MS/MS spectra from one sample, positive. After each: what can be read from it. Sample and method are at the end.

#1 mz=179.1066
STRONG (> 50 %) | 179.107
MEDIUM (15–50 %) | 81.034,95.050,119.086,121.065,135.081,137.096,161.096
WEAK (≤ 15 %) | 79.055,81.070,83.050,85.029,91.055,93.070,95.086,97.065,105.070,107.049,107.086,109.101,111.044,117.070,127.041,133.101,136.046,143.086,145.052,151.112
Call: Composition C11H15O2+; not identified further. Estimated probability 1.00. RT = 6.3 min.
Peak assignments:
m/z 179.107 precursor
m/z 161.096 C11H13O+ (loss of H2O)
m/z 151.112 C10H15O+ (loss of CO)
m/z 143.086 C11H11+ (loss of 2 H2O)
m/z 137.096 C9H13O+ (loss of C2H2O)
m/z 135.081 C9H11O+ (loss of C2H4O)
m/z 133.101 C10H13+ (loss of CH2O2)
m/z 121.065 C8H9O+ (loss of C3H6O)
m/z 119.086 C9H11+ (loss of C2H4O2)
m/z 117.070 C9H9+ (loss of C2H6O2)
m/z 111.044 C6H7O2+ (loss of C5H8)
m/z 109.101 C8H13+ (loss of C3H2O2)
m/z 107.086 C8H11+ (loss of C3H4O2)
m/z 107.049 C7H7O+ (loss of C4H8O)
m/z 105.070 C8H9+ (loss of C3H6O2)
m/z 97.065 C6H9O+ (loss of C5H6O)
m/z 95.086 C7H11+ (loss of C4H4O2)
m/z 95.050 C6H7O+ (loss of C5H8O)
m/z 93.070 C7H9+ (loss of C4H6O2)
m/z 91.055 C7H7+ (loss of C4H8O2)
m/z 85.029 C4H5O2+ (loss of C7H10)
m/z 83.050 C5H7O+ (loss of C6H8O)
m/z 81.070 C6H9+ (loss of C5H6O2)
m/z 81.034 C5H5O+ (loss of C6H10O)
m/z 79.055 C6H7+

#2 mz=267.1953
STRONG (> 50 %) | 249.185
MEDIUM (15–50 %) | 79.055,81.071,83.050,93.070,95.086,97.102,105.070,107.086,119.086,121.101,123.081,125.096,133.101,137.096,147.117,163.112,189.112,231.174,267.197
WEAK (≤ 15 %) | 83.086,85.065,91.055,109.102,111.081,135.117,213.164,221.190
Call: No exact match. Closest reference: FA 18:2;O3 ([M+H-2H2O]+ 293.2111), shifted by -26.0157 (-C2H2). Ion formula C16H27O3+. The formula is firmer than the structure. RT = 6.3 min.
Peak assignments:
m/z 267.197 precursor
m/z 249.185 C16H25O2+ (loss of H2O)
m/z 231.174 C16H23O+ (loss of 2 H2O)
m/z 221.190 C15H25O+ (loss of CH2O2)
m/z 213.164 C16H21+ (loss of 3 H2O)
m/z 163.112 C11H15O+
m/z 147.117 C11H15+
m/z 137.096 C9H13O+
m/z 135.117 C10H15+
m/z 133.101 C10H13+
m/z 125.096 C8H13O+
m/z 123.081 C8H11O+
m/z 121.101 C9H13+
m/z 119.086 C9H11+
m/z 111.081 C7H11O+
m/z 109.102 C8H13+
m/z 107.086 C8H11+
m/z 105.070 C8H9+
m/z 97.102 C7H13+
m/z 95.086 C7H11+
m/z 93.070 C7H9+
m/z 91.055 C7H7+
m/z 83.086 C6H11+
m/z 83.050 C5H7O+
m/z 81.071 C6H9+
m/z 79.055 C6H7+

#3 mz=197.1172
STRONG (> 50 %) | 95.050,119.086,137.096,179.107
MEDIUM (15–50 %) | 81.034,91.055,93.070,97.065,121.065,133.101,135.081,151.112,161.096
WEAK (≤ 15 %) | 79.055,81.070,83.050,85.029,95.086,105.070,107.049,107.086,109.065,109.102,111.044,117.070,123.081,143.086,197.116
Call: Composition C11H17O3+; not identified further. Estimated probability 1.00. RT = 6.3 min.
Peak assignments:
m/z 197.116 precursor
m/z 179.107 C11H15O2+ (loss of H2O)
m/z 161.096 C11H13O+ (loss of 2 H2O)
m/z 151.112 C10H15O+ (loss of CH2O2)
m/z 143.086 C11H11+ (loss of 3 H2O)
m/z 137.096 C9H13O+ (loss of C2H4O2)
m/z 135.081 C9H11O+ (loss of C2H6O2)
m/z 133.101 C10H13+ (loss of CH2O2 + H2O)
m/z 123.081 C8H11O+ (loss of C3H6O2)
m/z 121.065 C8H9O+ (loss of C3H8O2)
m/z 119.086 C9H11+ (loss of C2H6O3)
m/z 117.070 C9H9+ (loss of C2H8O3)
m/z 111.044 C6H7O2+ (loss of C5H10O)
m/z 109.102 C8H13+ (loss of C3H4O3)
m/z 109.065 C7H9O+ (loss of C4H8O2)
m/z 107.086 C8H11+ (loss of C3H6O3)
m/z 107.049 C7H7O+ (loss of C4H10O2)
m/z 105.070 C8H9+ (loss of C3H8O3)
m/z 97.065 C6H9O+
m/z 95.086 C7H11+
m/z 95.050 C6H7O+
m/z 93.070 C7H9+
m/z 91.055 C7H7+
m/z 85.029 C4H5O2+
m/z 83.050 C5H7O+
m/z 81.070 C6H9+
m/z 81.034 C5H5O+
m/z 79.055 C6H7+

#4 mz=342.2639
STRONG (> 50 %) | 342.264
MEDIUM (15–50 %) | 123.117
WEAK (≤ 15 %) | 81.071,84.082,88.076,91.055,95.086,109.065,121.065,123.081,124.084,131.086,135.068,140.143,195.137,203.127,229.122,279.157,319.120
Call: Composition C19H36NO4+; not identified further. Estimated probability 1.00. RT = 6.4 min.
Peak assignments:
m/z 342.264 precursor
m/z 140.143 C9H18N+
m/z 131.086 C10H11+
m/z 123.117 C9H15+
m/z 123.081 C8H11O+
m/z 109.065 C7H9O+
m/z 95.086 C7H11+
m/z 91.055 C7H7+
m/z 88.076 C4H10NO+
m/z 84.082 C5H10N+
m/z 81.071 C6H9+

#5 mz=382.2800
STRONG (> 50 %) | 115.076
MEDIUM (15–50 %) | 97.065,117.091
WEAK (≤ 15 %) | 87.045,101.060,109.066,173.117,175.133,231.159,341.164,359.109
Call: Likely formula C18H36O7 ([M+NH4]+, ion C18H40NO7+). Estimated probability 0.96. RT = 6.4 min.
Peak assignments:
m/z 175.133 C9H19O3+
m/z 173.117 C9H17O3+
m/z 117.091 C6H13O2+
m/z 115.076 C6H11O2+
m/z 97.065 C6H9O+
m/z 87.045 C4H7O2+
Structure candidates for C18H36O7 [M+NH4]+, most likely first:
CC(O)COC(C)COC(C)COC(C)COC(C)COCC1CO1 (in silico) 0.07
CC(O)COC(C)COCC(C)OCC(C)OCC1COC(C)(C)O1 0.04
CC(=O)COCC(C)OCC(C)OCC(C)OCC(C)OCC(C)O (in silico) 0.03
not listed 0.86

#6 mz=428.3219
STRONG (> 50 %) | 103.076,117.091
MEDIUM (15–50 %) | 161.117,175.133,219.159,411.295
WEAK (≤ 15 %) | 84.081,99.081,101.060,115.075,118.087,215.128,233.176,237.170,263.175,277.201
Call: Likely formula C20H42O8 ([M+NH4]+, ion C20H46NO8+). Estimated probability 0.98. RT = 6.4 min.
Peak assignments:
m/z 233.176 C12H25O4+
m/z 219.159 C11H23O4+
m/z 175.133 C9H19O3+
m/z 161.117 C8H17O3+
m/z 117.091 C6H13O2+
m/z 115.075 C6H11O2+
m/z 103.076 C5H11O2+
m/z 101.060 C5H9O2+

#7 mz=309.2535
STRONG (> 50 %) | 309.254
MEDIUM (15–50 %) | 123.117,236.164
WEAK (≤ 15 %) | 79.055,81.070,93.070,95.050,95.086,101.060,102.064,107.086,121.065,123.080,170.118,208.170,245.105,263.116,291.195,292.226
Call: Composition C18H33N2O2+; not identified further. Estimated probability 0.99. RT = 6.4 min.
Peak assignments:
m/z 309.254 precursor
m/z 236.164 C14H22NO2+ (loss of C4H11N)
m/z 170.118 C9H16NO2+
m/z 123.117 C9H15+
m/z 101.060 C5H9O2+
m/z 93.070 C7H9+
m/z 81.070 C6H9+

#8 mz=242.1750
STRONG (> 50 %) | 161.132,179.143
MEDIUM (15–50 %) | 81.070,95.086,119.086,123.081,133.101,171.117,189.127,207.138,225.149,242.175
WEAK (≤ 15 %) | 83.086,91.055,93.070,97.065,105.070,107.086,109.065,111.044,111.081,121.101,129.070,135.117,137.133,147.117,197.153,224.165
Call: Composition C13H24NO3+; not identified further. Estimated probability 0.99. RT = 6.5 min.
Peak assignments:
m/z 242.175 precursor
m/z 225.149 C13H21O3+ (loss of NH3)
m/z 224.165 C13H22NO2+ (loss of H2O)
m/z 207.138 C13H19O2+ (loss of H2O + NH3)
m/z 189.127 C13H17O+ (loss of 2 H2O + NH3)
m/z 179.143 C12H19O+ (loss of CH5NO2)
m/z 171.117 C13H15+ (loss of H9NO3)
m/z 161.132 C12H17+ (loss of CH7NO3)
m/z 147.117 C11H15+ (loss of C2H9NO3)
m/z 137.133 C10H17+
m/z 135.117 C10H15+
m/z 133.101 C10H13+
m/z 129.070 C10H9+
m/z 123.081 C8H11O+
m/z 121.101 C9H13+
m/z 119.086 C9H11+
m/z 111.081 C7H11O+
m/z 109.065 C7H9O+
m/z 107.086 C8H11+
m/z 105.070 C8H9+
m/z 97.065 C6H9O+
m/z 95.086 C7H11+
m/z 93.070 C7H9+
m/z 91.055 C7H7+
m/z 83.086 C6H11+
m/z 81.070 C6H9+

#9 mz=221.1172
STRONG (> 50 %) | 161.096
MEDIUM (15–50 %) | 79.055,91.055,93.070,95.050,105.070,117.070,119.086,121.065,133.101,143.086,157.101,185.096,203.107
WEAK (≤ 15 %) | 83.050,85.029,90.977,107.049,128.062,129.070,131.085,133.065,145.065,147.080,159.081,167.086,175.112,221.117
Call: Composition C13H17O3+; not identified further. Estimated probability 0.99. RT = 6.5 min.
Peak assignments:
m/z 221.117 precursor
m/z 203.107 C13H15O2+ (loss of H2O)
m/z 185.096 C13H13O+ (loss of 2 H2O)
m/z 175.112 C12H15O+ (loss of CH2O2)
m/z 167.086 C13H11+ (loss of 3 H2O)
m/z 161.096 C11H13O+ (loss of C2H4O2)
m/z 159.081 C11H11O+ (loss of C2H6O2)
m/z 157.101 C12H13+ (loss of CH2O2 + H2O)
m/z 147.080 C10H11O+ (loss of C3H6O2)
m/z 145.065 C10H9O+ (loss of C3H8O2)
m/z 143.086 C11H11+ (loss of C2H6O3)
m/z 133.101 C10H13+ (loss of C3H4O3)
m/z 133.065 C9H9O+ (loss of C4H8O2)
m/z 131.085 C10H11+ (loss of C3H6O3)
m/z 129.070 C10H9+ (loss of C3H8O3)
m/z 121.065 C8H9O+
m/z 119.086 C9H11+
m/z 117.070 C9H9+
m/z 107.049 C7H7O+
m/z 105.070 C8H9+
m/z 95.050 C6H7O+
m/z 93.070 C7H9+
m/z 91.055 C7H7+
m/z 85.029 C4H5O2+
m/z 83.050 C5H7O+
m/z 79.055 C6H7+

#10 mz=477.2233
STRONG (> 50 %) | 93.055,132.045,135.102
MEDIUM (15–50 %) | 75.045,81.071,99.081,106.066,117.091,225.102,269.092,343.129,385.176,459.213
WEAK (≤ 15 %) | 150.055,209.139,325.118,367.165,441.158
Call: Ion C24H33N2O8+; neutral C24H32N2O8, RDBE 10; structure open. RT = 6.5 min.
Peak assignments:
m/z 459.213 C24H31N2O7+ (loss of H2O)
m/z 385.176 C21H25N2O5+ (loss of C3H8O3)
m/z 367.165 C21H23N2O4+
m/z 343.129 C18H19N2O5+
m/z 269.092 C15H13N2O3+
m/z 225.102 C14H13N2O+
m/z 209.139 C9H21O5+
m/z 150.055 C8H8NO2+
m/z 135.102 C6H15O3+
m/z 132.045 C8H6NO+
m/z 117.091 C6H13O2+
m/z 106.066 C7H8N+
m/z 99.081 C6H11O+
m/z 93.055 C3H9O3+
m/z 81.071 C6H9+
m/z 75.045 C3H7O2+

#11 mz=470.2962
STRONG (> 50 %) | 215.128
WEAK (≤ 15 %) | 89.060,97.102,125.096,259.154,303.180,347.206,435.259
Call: Likely formula C21H40O10 ([M+NH4]+, ion C21H44NO10+). Estimated probability 0.98. RT = 6.5 min.
Peak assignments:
m/z 435.259 C21H39O9+ (loss of H2O + NH3)
m/z 215.128 C11H19O4+
m/z 125.096 C8H13O+
m/z 89.060 C4H9O2+
Structure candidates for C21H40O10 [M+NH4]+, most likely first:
O=C(O)CCCCCCCC(=O)OCCOCCOCCOCCOCCOCCO (in silico) 0.21
not listed 0.79

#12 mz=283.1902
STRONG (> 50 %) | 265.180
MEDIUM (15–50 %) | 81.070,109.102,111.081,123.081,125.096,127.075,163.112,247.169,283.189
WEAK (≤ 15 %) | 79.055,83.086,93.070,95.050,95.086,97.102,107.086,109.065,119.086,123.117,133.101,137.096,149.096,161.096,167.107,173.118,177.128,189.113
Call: Composition C16H27O4+; not identified further. Estimated probability 0.99. RT = 6.6 min.
Peak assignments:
m/z 283.189 precursor
m/z 265.180 C16H25O3+ (loss of H2O)
m/z 247.169 C16H23O2+ (loss of 2 H2O)
m/z 189.113 C9H17O4+ (loss of C7H10)
m/z 177.128 C12H17O+
m/z 173.118 C9H17O3+
m/z 167.107 C10H15O2+
m/z 163.112 C11H15O+
m/z 149.096 C10H13O+
m/z 137.096 C9H13O+
m/z 133.101 C10H13+
m/z 127.075 C7H11O2+
m/z 125.096 C8H13O+
m/z 123.117 C9H15+
m/z 123.081 C8H11O+
m/z 119.086 C9H11+
m/z 111.081 C7H11O+
m/z 109.102 C8H13+
m/z 109.065 C7H9O+
m/z 107.086 C8H11+
m/z 97.102 C7H13+
m/z 95.086 C7H11+
m/z 95.050 C6H7O+
m/z 93.070 C7H9+
m/z 83.086 C6H11+
m/z 81.070 C6H9+
m/z 79.055 C6H7+

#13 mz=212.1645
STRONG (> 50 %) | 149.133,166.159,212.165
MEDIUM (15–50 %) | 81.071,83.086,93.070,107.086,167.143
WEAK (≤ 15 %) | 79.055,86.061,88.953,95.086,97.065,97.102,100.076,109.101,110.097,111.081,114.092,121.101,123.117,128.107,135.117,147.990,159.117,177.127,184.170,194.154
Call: Composition C12H22NO2+; not identified further. Estimated probability 1.00. RT = 6.6 min.
Peak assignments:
m/z 212.165 precursor
m/z 194.154 C12H20NO+ (loss of H2O)
m/z 184.170 C11H22NO+ (loss of CO)
m/z 177.127 C12H17O+ (loss of H2O + NH3)
m/z 167.143 C11H19O+ (loss of CH3NO)
m/z 166.159 C11H20N+ (loss of CH2O2)
m/z 159.117 C12H15+ (loss of 2 H2O + NH3)
m/z 149.133 C11H17+ (loss of CH5NO2)
m/z 135.117 C10H15+ (loss of C2H7NO2)
m/z 128.107 C7H14NO+ (loss of C5H8O)
m/z 123.117 C9H15+ (loss of C3H7NO2)
m/z 121.101 C9H13+ (loss of C3H9NO2)
m/z 114.092 C6H12NO+ (loss of C6H10O)
m/z 111.081 C7H11O+
m/z 110.097 C7H12N+
m/z 109.101 C8H13+
m/z 107.086 C8H11+
m/z 100.076 C5H10NO+
m/z 97.102 C7H13+
m/z 97.065 C6H9O+
m/z 95.086 C7H11+
m/z 93.070 C7H9+
m/z 86.061 C4H8NO+
m/z 83.086 C6H11+
m/z 81.071 C6H9+
m/z 79.055 C6H7+

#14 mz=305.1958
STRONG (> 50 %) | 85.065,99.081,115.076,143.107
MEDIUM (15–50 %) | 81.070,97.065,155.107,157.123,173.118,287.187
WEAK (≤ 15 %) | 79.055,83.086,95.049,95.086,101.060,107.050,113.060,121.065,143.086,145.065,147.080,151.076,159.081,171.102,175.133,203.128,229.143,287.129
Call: Likely formula C15H28O6 ([M+H]+, ion C15H29O6+). Estimated probability 0.91. RT = 6.7 min.
Peak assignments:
m/z 229.143 C12H21O4+ (loss of C3H8O2)
m/z 203.128 C10H19O4+
m/z 175.133 C9H19O3+
m/z 173.118 C9H17O3+
m/z 171.102 C9H15O3+
m/z 159.081 C11H11O+
m/z 157.123 C9H17O2+
m/z 155.107 C9H15O2+
m/z 151.076 C9H11O2+
m/z 145.065 C10H9O+
m/z 143.107 C8H15O2+
m/z 143.086 C11H11+
m/z 121.065 C8H9O+
m/z 115.076 C6H11O2+
m/z 113.060 C6H9O2+
m/z 107.050 C7H7O+
m/z 101.060 C5H9O2+
m/z 99.081 C6H11O+
m/z 97.065 C6H9O+
m/z 95.086 C7H11+
m/z 95.049 C6H7O+
m/z 85.065 C5H9O+
m/z 83.086 C6H11+
m/z 81.070 C6H9+
m/z 79.055 C6H7+

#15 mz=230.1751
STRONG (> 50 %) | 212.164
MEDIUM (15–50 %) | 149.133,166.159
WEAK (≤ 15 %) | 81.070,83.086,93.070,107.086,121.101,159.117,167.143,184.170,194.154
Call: Likely formula C12H23NO3 ([M+H]+, ion C12H24NO3+). Class: Fatty Acyls. Estimated probability 0.98. RT = 6.7 min.
Peak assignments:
m/z 212.164 C12H22NO2+ (loss of H2O)
m/z 194.154 C12H20NO+ (loss of 2 H2O)
m/z 184.170 C11H22NO+ (loss of CH2O2)
m/z 167.143 C11H19O+ (loss of CH5NO2)
m/z 166.159 C11H20N+ (loss of CH2O2 + H2O)
m/z 149.133 C11H17+ (loss of CH7NO3)
m/z 107.086 C8H11+
m/z 93.070 C7H9+
m/z 83.086 C6H11+
m/z 81.070 C6H9+
Structure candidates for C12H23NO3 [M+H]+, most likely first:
12-amino-12-oxododecanoic acid, NC(=O)CCCCCCCCCCC(=O)O (in silico) 0.21
not listed 0.79

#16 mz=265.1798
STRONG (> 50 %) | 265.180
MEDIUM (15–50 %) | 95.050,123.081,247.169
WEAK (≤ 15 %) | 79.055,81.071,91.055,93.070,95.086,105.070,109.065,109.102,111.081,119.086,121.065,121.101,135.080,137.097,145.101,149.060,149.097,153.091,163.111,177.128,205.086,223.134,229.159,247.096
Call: Composition C16H25O3+; not identified further. Estimated probability 1.00. Possibly an in-source product of scan 12. RT = 6.7 min.
Peak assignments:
m/z 265.180 precursor
m/z 229.159 C16H21O+ (loss of 2 H2O)
m/z 223.134 C13H19O3+ (loss of C3H6)
m/z 177.128 C12H17O+ (loss of C4H8O2)
m/z 163.111 C11H15O+
m/z 153.091 C9H13O2+
m/z 149.097 C10H13O+
m/z 149.060 C9H9O2+
m/z 145.101 C11H13+
m/z 137.097 C9H13O+
m/z 135.080 C9H11O+
m/z 123.081 C8H11O+
m/z 121.101 C9H13+
m/z 121.065 C8H9O+
m/z 119.086 C9H11+
m/z 111.081 C7H11O+
m/z 109.102 C8H13+
m/z 109.065 C7H9O+
m/z 105.070 C8H9+
m/z 95.086 C7H11+
m/z 95.050 C6H7O+
m/z 93.070 C7H9+
m/z 91.055 C7H7+
m/z 81.071 C6H9+
m/z 79.055 C6H7+

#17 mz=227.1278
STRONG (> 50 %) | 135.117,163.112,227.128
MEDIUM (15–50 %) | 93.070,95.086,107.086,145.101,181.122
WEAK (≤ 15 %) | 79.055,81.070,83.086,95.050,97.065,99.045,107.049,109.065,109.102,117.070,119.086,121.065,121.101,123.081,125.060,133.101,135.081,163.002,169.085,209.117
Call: Composition C12H19O4+; not identified further. Estimated probability 1.00. RT = 6.7 min.
Peak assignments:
m/z 227.128 precursor
m/z 209.117 C12H17O3+ (loss of H2O)
m/z 181.122 C11H17O2+ (loss of CH2O2)
m/z 163.112 C11H15O+ (loss of CH2O2 + H2O)
m/z 145.101 C11H13+ (loss of CH6O4)
m/z 135.117 C10H15+ (loss of C2H4O4)
m/z 123.081 C8H11O+
m/z 121.101 C9H13+
m/z 121.065 C8H9O+
m/z 119.086 C9H11+
m/z 117.070 C9H9+
m/z 109.102 C8H13+
m/z 109.065 C7H9O+
m/z 107.086 C8H11+
m/z 107.049 C7H7O+
m/z 95.086 C7H11+
m/z 95.050 C6H7O+
m/z 93.070 C7H9+
m/z 83.086 C6H11+
m/z 81.070 C6H9+
m/z 79.055 C6H7+

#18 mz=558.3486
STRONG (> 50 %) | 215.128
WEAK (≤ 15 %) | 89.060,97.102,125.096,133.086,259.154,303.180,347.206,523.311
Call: Likely formula C25H48O12 ([M+NH4]+, ion C25H52NO12+). Estimated probability 1.00. RT = 6.7 min.
Peak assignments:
m/z 523.311 C25H47O11+ (loss of H2O + NH3)
m/z 303.180 C15H27O6+
m/z 259.154 C13H23O5+
m/z 215.128 C11H19O4+
m/z 133.086 C6H13O3+
m/z 125.096 C8H13O+
m/z 97.102 C7H13+
m/z 89.060 C4H9O2+
Structure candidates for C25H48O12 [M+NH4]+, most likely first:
O=C(O)CCCCCCCC(=O)OCCOCCOCCOCCOCCOCCOCCOCCO (in silico) 0.13
O=C(CCCCCCCC(=O)OCCOCCOCCOCCO)OCCOCCOCCOCCO (in silico) 0.09
not listed 0.78

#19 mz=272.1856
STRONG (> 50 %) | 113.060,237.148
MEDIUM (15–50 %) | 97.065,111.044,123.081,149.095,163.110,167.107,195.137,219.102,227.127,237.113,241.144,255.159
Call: Composition C14H26NO4+; not identified further. Estimated probability 0.92. RT = 6.7 min.
Peak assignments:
m/z 241.144 C13H21O4+ (loss of CH5N)
m/z 237.148 C14H21O3+ (loss of H2O + NH3)
m/z 227.127 C12H19O4+ (loss of C2H7N)
m/z 167.107 C10H15O2+
m/z 123.081 C8H11O+
m/z 113.060 C6H9O2+
m/z 111.044 C6H7O2+
m/z 97.065 C6H9O+

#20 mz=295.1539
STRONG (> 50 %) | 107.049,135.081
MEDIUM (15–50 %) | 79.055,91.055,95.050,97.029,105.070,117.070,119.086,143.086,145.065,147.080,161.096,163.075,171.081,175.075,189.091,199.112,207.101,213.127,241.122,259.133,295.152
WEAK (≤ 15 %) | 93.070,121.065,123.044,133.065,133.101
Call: Composition C16H23O5+; not identified further. Estimated probability 1.00. RT = 6.7 min.
Peak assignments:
m/z 295.152 precursor
m/z 259.133 C16H19O3+ (loss of 2 H2O)
m/z 241.122 C16H17O2+ (loss of 3 H2O)
m/z 199.112 C14H15O+ (loss of C2H8O4)
m/z 189.091 C12H13O2+
m/z 175.075 C11H11O2+
m/z 163.075 C10H11O2+
m/z 161.096 C11H13O+
m/z 147.080 C10H11O+
m/z 145.065 C10H9O+
m/z 143.086 C11H11+
m/z 135.081 C9H11O+
m/z 133.101 C10H13+
m/z 133.065 C9H9O+
m/z 123.044 C7H7O2+
m/z 121.065 C8H9O+
m/z 119.086 C9H11+
m/z 117.070 C9H9+
m/z 107.049 C7H7O+
m/z 105.070 C8H9+
m/z 97.029 C5H5O2+
m/z 95.050 C6H7O+
m/z 93.070 C7H9+
m/z 91.055 C7H7+
m/z 79.055 C6H7+

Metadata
Organism: Pseudo-nitzschia antarctica
MS platform: Q Exactive
Run details: extract: 20% methanol; material: cell extract; method: Q Exactive, positive mode, top5 DDA
Study: Pseudonitzschia Cell Extracts 191228
